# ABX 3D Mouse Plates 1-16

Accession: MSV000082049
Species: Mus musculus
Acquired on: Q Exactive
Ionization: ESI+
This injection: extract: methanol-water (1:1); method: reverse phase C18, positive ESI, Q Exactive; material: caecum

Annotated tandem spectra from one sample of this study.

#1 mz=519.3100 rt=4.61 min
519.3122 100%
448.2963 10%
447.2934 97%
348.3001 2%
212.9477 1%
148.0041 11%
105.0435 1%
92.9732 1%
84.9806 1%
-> Unassigned.

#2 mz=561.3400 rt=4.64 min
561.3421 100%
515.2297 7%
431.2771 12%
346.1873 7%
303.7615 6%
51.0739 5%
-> Not annotated.

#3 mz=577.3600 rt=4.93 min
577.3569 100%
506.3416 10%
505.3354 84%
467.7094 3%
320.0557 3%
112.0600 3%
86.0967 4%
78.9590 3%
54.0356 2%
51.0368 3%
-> Not annotated.

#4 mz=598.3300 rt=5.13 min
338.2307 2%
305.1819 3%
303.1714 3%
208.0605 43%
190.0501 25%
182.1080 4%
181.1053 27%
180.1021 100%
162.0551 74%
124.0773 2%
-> Unknown.

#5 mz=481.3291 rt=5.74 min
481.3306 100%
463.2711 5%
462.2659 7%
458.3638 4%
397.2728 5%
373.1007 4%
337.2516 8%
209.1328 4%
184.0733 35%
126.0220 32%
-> Not annotated.
